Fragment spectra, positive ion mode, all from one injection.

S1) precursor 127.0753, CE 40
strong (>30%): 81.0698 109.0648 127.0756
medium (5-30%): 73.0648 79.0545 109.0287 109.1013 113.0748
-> C7H11O2+; most likely C7H10O2 as [M+H]+. No structure assigned. Retention 18.9 min.
Fragment ions: 73.0648 = C4H9O+ loss of C3H2O | 79.0545 = C6H7+ loss of CH4O2 | 81.0698 = C6H9+ loss of CH2O2 | 109.0648 = C7H9O+ loss of H2O | 127.0756 = C7H11O2+ precursor
Possible structures for C7H10O2 [M+H]+ (probability): CC1CC(C)C(=O)C1=O 0.15 | 1-Cyclohexene-1-carboxylic acid, O=C(O)C1=CCCCC1 0.11 | 3,4-Dimethyl-1,2-cyclopentanedione, CC1CC(=O)C(=O)C1C 0.05 | 3-Methyl-1,2-cyclohexanedione, CC1CCCC(=O)C1=O 0.05 | 3,3-dimethylcyclopentane-1,2-dione, CC1(C)CCC(=O)C1=O 0.03 | none of these 0.61

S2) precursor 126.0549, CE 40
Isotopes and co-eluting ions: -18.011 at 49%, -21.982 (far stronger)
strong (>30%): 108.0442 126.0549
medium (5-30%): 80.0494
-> C6H8NO2+; most likely C6H7NO2 as [M+H]+. No structure assigned. Retention 19.0 min.
Fragment ions: 80.0494 = C5H6N+ loss of CH2O2 | 108.0442 = C6H6NO+ loss of H2O | 126.0549 = C6H8NO2+ precursor

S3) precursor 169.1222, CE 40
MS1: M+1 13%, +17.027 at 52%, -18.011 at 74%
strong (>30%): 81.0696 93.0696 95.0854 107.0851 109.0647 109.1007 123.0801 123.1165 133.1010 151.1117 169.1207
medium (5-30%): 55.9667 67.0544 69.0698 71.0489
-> C10H17O2+; most likely C10H16O2 as [M+H]+. No structure assigned. Retention 19.0 min.
Fragment ions: 67.0544 = C5H7+ | 69.0698 = C5H9+ | 71.0489 = C4H7O+ loss of C6H10O | 81.0696 = C6H9+ loss of C4H8O2 | 93.0696 = C7H9+ loss of C3H8O2 | 95.0854 = C7H11+ loss of C3H6O2 | 107.0851 = C8H11+ loss of C2H6O2 | 109.0647 = C7H9O+ loss of C3H8O | 109.1007 = C8H13+ loss of C2H4O2 | 123.0801 = C8H11O+ loss of C2H6O | 123.1165 = C9H15+ loss of CH2O2 | 133.1010 = C10H13+ loss of 2 H2O | 151.1117 = C10H15O+ loss of H2O | 169.1207 = C10H17O2+ precursor

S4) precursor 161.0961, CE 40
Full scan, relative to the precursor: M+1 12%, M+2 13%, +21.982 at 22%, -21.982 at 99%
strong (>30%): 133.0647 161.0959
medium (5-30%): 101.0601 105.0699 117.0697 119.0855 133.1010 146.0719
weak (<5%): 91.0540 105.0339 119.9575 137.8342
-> Composition C11H13O+; not identified further. Retention 19.0 min.
Fragment ions: 91.0540 = C7H7+ loss of C4H6O | 105.0339 = C7H5O+ loss of C4H8 | 105.0699 = C8H9+ loss of C3H4O | 117.0697 = C9H9+ loss of C2H4O | 119.0855 = C9H11+ loss of C2H2O | 133.0647 = C9H9O+ loss of C2H4 | 133.1010 = C10H13+ loss of CO | 146.0719 = C10H10O+• | 161.0959 = C11H13O+ precursor

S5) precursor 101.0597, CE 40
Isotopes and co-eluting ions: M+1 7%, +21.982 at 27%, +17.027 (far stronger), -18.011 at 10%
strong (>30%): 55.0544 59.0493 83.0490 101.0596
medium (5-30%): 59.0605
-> C5H9O2+; most likely C5H8O2 as [M+H]+. No structure assigned. Retention 18.9 min.
Fragment ions: 55.0544 = C4H7+ loss of CH2O2 | 59.0493 = C3H7O+ loss of C2H2O | 83.0490 = C5H7O+ loss of H2O | 101.0596 = C5H9O2+ precursor
Possible structures for C5H8O2 [M+H]+ (probability): Gamma-Valerolactone, CC1CCC(=O)O1 0.27 | 4-ethyloxetan-2-one, CCC1CC(=O)O1 0.04 | 5-valerolactone, O=C1CCCCO1 0.04 | pent-2-enoic acid, CCC=CC(=O)O 0.04 | none of these 0.61

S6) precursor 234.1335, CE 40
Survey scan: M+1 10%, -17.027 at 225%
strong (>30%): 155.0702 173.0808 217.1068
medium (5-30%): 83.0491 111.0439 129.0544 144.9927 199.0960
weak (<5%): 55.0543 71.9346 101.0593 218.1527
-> Composition C10H20NO5+; not identified further. Retention 18.9 min.
Fragment ions: 55.0543 = C4H7+ | 83.0491 = C5H7O+ | 111.0439 = C6H7O2+ | 129.0544 = C6H9O3+ | 155.0702 = C8H11O3+ loss of C2H9NO2 | 173.0808 = C8H13O4+ loss of C2H7NO | 199.0960 = C10H15O4+ loss of H2O + NH3 | 217.1068 = C10H17O5+ loss of NH3

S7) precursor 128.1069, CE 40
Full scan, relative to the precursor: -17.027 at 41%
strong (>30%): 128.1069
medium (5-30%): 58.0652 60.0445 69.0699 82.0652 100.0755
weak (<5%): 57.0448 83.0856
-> Composition C7H14NO+; not identified further. Retention 18.9 min.
Fragment ions: 58.0652 = C3H8N+ loss of C4H6O | 60.0445 = C2H6NO+ loss of C5H8 | 69.0699 = C5H9+ loss of C2H5NO | 82.0652 = C5H8N+ loss of C2H6O | 83.0856 = C6H11+ loss of CH3NO | 100.0755 = C5H10NO+ loss of C2H4 | 128.1069 = C7H14NO+ precursor

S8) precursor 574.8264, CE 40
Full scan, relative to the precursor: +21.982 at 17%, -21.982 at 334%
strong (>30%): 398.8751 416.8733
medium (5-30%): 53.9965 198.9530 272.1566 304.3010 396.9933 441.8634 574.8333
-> Unassigned. Retention 19.0 min.

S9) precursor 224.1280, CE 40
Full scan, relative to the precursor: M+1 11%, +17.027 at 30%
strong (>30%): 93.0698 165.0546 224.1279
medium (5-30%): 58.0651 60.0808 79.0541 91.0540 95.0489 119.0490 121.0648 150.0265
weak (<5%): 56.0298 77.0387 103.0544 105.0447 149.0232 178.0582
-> Composition C12H18NO3+; not identified further. Retention 18.9 min.
Fragment ions: 58.0651 = C3H8N+ | 60.0808 = C3H10N+ | 77.0387 = C6H5+ | 79.0541 = C6H7+ | 91.0540 = C7H7+ | 93.0698 = C7H9+ | 95.0489 = C6H7O+ | 119.0490 = C8H7O+ | 121.0648 = C8H9O+ | 165.0546 = C9H9O3+ loss of C3H9N | 224.1279 = C12H18NO3+ precursor
Possible structures for C12H18NO3 [M]+ (probability): tyrosine betaine, C[N+](C)(C)C(Cc1ccc(O)cc1)C(=O)O 0.10 | C[N+](C)(C)CC(OC(=O)O)c1ccccc1 (in silico) 0.05 | none of these 0.85

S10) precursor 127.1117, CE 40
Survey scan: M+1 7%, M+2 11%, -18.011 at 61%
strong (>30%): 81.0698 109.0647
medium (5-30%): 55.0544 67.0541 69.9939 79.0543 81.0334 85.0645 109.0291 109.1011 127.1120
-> C8H15O+; most likely C8H14O as [M+H]+. No structure assigned. Retention 19.1 min.
Fragment ions: 55.0544 = C4H7+ loss of C4H8O | 67.0541 = C5H7+ loss of C3H8O | 79.0543 = C6H7+ loss of C2H8O | 81.0698 = C6H9+ loss of C2H6O | 85.0645 = C5H9O+ loss of C3H6 | 109.1011 = C8H13+ loss of H2O | 127.1120 = C8H15O+ precursor

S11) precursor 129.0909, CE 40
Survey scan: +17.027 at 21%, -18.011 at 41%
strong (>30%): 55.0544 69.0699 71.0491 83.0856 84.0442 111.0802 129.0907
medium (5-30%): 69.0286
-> C7H13O2+; most likely C7H12O2 as [M+H]+. No structure assigned. Retention 18.9 min.
Fragment ions: 55.0544 = C4H7+ loss of C3H6O2 | 69.0699 = C5H9+ loss of C2H4O2 | 71.0491 = C4H7O+ loss of C3H6O | 83.0856 = C6H11+ loss of CH2O2 | 111.0802 = C7H11O+ loss of H2O | 129.0907 = C7H13O2+ precursor

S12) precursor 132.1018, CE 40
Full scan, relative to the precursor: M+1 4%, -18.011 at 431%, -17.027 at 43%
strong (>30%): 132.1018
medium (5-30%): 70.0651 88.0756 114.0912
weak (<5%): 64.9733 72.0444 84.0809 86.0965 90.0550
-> [M+H]+ of C6H13NO2. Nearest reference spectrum 4-(2-Hydroxyethyl)morpholine, OCCN1CCOCC1; the fit is partial, so an isomer is as likely. Retention 19.0 min.
Fragment ions: 70.0651 = C4H8N+ loss of C2H6O2 | 84.0809 = C5H10N+ loss of CH4O2 | 86.0965 = C5H12N+ loss of CH2O2 | 88.0756 = C4H10NO+ loss of C2H4O | 114.0912 = C6H12NO+ loss of H2O | 132.1018 = C6H14NO2+ precursor

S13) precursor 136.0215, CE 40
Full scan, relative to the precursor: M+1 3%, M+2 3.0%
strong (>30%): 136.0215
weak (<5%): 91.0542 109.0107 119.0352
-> Composition C7H6NS+; not identified further. Retention 18.9 min.
Fragment ions: 109.0107 = C6H5S+ loss of HCN | 136.0215 = C7H6NS+ precursor

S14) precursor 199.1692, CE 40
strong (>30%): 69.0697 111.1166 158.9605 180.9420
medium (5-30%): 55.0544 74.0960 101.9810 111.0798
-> Composition C12H23O2+; not identified further. Retention 18.9 min.
Fragment ions: 55.0544 = C4H7+ | 69.0697 = C5H9+ | 111.0798 = C7H11O+ loss of C5H12O | 111.1166 = C8H15+ loss of C4H8O2

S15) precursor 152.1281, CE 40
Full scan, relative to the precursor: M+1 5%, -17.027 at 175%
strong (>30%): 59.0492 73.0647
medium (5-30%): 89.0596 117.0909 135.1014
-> C6H18NO3+; most likely C6H14O3 as [M+NH4]+. No structure assigned. Retention 19.0 min.
Fragment ions: 59.0492 = C3H7O+ loss of C3H11NO2 | 73.0647 = C4H9O+ loss of C2H9NO2 | 89.0596 = C4H9O2+ loss of C2H9NO | 117.0909 = C6H13O2+ loss of H2O + NH3 | 135.1014 = C6H15O3+ loss of NH3

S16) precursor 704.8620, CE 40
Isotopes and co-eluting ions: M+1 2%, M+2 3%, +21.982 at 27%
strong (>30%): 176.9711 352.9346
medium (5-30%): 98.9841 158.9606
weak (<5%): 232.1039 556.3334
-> Not annotated. Retention 18.9 min.

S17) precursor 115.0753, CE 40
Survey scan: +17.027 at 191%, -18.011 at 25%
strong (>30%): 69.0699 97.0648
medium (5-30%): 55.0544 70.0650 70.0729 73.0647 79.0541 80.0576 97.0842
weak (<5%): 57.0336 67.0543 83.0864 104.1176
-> C6H11O2+; most likely C6H10O2 as [M+H]+. No structure assigned. Class: Lactones. Retention 19.0 min.
Fragment ions: 55.0544 = C4H7+ loss of C2H4O2 | 57.0336 = C3H5O+ loss of C3H6O | 67.0543 = C5H7+ loss of CH4O2 | 69.0699 = C5H9+ loss of CH2O2 | 73.0647 = C4H9O+ loss of C2H2O | 79.0541 = C6H7+ loss of 2 H2O | 97.0648 = C6H9O+ loss of H2O

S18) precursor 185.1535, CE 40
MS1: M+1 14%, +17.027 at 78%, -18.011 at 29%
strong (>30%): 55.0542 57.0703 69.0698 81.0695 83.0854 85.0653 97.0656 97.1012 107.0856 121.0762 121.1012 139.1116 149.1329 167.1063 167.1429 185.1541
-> C11H21O2+; most likely C11H20O2 as [M+H]+. No structure assigned. Class: Lactones. Retention 19.0 min.
Fragment ions: 55.0542 = C4H7+ | 57.0703 = C4H9+ | 69.0698 = C5H9+ | 81.0695 = C6H9+ | 83.0854 = C6H11+ | 85.0653 = C5H9O+ | 97.0656 = C6H9O+ loss of C5H12O | 97.1012 = C7H13+ loss of C4H8O2 | 107.0856 = C8H11+ loss of C3H10O2 | 121.1012 = C9H13+ loss of C2H8O2 | 139.1116 = C9H15O+ loss of C2H6O | 149.1329 = C11H17+ loss of 2 H2O | 167.1429 = C11H19O+ loss of H2O | 185.1541 = C11H21O2+ precursor

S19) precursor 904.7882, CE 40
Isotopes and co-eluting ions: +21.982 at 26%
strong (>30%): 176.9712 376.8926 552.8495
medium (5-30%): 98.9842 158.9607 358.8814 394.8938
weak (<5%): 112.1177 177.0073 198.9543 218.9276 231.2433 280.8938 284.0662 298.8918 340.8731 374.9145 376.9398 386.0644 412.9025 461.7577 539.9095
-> No confident match or formula. Retention 18.9 min.

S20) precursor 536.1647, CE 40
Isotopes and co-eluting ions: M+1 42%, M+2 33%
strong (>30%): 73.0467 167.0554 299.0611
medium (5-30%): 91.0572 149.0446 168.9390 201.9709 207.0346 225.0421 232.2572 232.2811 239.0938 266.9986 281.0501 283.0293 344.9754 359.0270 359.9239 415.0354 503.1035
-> Unassigned. Retention 18.9 min.

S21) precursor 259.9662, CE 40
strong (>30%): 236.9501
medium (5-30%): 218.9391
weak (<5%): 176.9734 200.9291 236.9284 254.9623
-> Not annotated. Retention 19.0 min.

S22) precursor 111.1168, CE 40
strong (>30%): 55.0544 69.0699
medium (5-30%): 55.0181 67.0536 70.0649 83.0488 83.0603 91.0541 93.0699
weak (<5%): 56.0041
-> Composition C8H15+; not identified further. Retention 19.0 min.
Fragment ions: 55.0544 = C4H7+ loss of C4H8 | 67.0536 = C5H7+ loss of C3H8 | 69.0699 = C5H9+ loss of C3H6

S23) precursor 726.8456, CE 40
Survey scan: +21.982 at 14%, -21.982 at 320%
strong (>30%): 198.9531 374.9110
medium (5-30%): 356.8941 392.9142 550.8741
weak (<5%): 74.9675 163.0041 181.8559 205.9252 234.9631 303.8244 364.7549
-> No confident match or formula. Retention 19.0 min.

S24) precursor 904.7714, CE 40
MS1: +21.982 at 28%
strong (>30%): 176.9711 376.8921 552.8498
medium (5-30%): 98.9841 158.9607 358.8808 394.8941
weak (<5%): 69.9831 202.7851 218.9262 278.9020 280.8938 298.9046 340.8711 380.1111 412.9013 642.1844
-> No annotation. Retention 18.9 min.

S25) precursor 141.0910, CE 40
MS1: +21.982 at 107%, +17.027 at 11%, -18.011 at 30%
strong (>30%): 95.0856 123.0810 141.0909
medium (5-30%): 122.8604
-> Composition C8H13O2+; not identified further. Retention 19.0 min.
Fragment ions: 95.0856 = C7H11+ loss of CH2O2 | 123.0810 = C8H11O+ loss of H2O | 141.0909 = C8H13O2+ precursor

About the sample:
Instrument: Thermo Q Exactive HF-X Orbitrap
Run type: pooled QC
Method: data-dependent MS/MS, positive mode
Sample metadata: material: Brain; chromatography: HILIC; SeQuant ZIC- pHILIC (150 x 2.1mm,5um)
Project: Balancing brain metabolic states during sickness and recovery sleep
